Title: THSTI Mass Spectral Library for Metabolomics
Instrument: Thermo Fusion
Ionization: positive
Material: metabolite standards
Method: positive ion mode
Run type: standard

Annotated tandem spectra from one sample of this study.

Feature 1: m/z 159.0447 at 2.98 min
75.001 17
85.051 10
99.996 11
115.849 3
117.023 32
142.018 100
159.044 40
C3H7N6S+; most likely C3H6N6S as [M+H]+. No structure assigned.
Chance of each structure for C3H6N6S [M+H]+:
- 2-(5-amino-1,3,4-thiadiazol-2-yl)guanidine, NC(N)=Nc1nnc(N)s1 12%
- 2-amino-6-hydrazinyl-1H-1,3,5-triazine-4-thione, NNc1nc(=S)nc(N)[nH]1 4%
- NC(N)=Nc1nc(N)ns1 (in silico) 3%
- other 81%

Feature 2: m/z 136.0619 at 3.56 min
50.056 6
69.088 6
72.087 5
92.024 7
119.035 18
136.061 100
The ion is C5H6N5+.
Annotated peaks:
- m/z 92.024 C4H2N3+ loss of CH4N2
- m/z 119.035 C5H3N4+ loss of NH3
- m/z 136.061 C5H6N5+ precursor

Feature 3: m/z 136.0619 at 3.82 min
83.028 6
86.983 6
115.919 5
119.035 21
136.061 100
The ion is C5H6N5+.
Annotated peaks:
- m/z 119.035 C5H3N4+ loss of NH3
- m/z 136.061 C5H6N5+ precursor

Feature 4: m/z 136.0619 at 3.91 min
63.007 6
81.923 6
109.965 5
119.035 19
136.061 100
The ion is C5H6N5+.
Annotated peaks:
- m/z 119.035 C5H3N4+ loss of NH3
- m/z 136.061 C5H6N5+ precursor

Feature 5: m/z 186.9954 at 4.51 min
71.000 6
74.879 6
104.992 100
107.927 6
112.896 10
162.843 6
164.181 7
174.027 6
No annotation.

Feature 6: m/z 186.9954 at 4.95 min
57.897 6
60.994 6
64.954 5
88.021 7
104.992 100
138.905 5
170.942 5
Unassigned.

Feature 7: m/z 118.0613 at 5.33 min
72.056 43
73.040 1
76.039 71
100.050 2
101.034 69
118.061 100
C3H8N3O2+; most likely C3H7N3O2 as [M+H]+. No structure assigned.
Annotated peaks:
- m/z 76.039 C2H6NO2+ loss of CH2N2
- m/z 101.034 C3H5N2O2+ loss of NH3
- m/z 118.061 C3H8N3O2+ precursor

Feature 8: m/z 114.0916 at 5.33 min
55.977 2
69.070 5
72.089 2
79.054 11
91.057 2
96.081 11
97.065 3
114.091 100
The ion is C6H12NO+.
Annotated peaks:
- m/z 69.070 C5H9+ loss of CH3NO
- m/z 79.054 C6H7+ loss of H2O + NH3
- m/z 96.081 C6H10N+ loss of H2O
- m/z 97.065 C6H9O+ loss of NH3
- m/z 114.091 C6H12NO+ precursor

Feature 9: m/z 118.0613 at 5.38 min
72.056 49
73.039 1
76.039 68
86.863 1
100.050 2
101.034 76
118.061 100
C3H8N3O2+; most likely C3H7N3O2 as [M+H]+. No structure assigned.
Annotated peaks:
- m/z 76.039 C2H6NO2+ loss of CH2N2
- m/z 101.034 C3H5N2O2+ loss of NH3
- m/z 118.061 C3H8N3O2+ precursor

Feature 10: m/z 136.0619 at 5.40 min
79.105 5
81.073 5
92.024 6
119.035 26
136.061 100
The ion is C5H6N5+. Class: Imidazopyrimidines.
Annotated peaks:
- m/z 92.024 C4H2N3+ loss of CH4N2
- m/z 119.035 C5H3N4+ loss of NH3
- m/z 136.061 C5H6N5+ precursor

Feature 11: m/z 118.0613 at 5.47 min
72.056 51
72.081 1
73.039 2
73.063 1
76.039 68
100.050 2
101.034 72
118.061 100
C3H8N3O2+; most likely C3H7N3O2 as [M+H]+. No structure assigned.
Chance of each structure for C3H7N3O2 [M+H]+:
- Glycocyamine, NC(N)=NCC(=O)O 15%
- other 85%
Annotated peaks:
- m/z 76.039 C2H6NO2+ loss of CH2N2
- m/z 101.034 C3H5N2O2+ loss of NH3
- m/z 118.061 C3H8N3O2+ precursor

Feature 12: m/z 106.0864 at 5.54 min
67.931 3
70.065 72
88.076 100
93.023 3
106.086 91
C4H12NO2+; most likely C4H11NO2 as [M+H]+. No structure assigned.
Chance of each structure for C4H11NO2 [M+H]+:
- Diethanolamine, OCCNCCO 41%
- 1-aminobutane-1,3-diol, CC(O)CC(N)O 7%
- 1-(2-hydroxyethylamino)ethanol, CC(O)NCCO 5%
- other 47%
Annotated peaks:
- m/z 70.065 C4H8N+ loss of 2 H2O
- m/z 88.076 C4H10NO+ loss of H2O
- m/z 106.086 C4H12NO2+ precursor
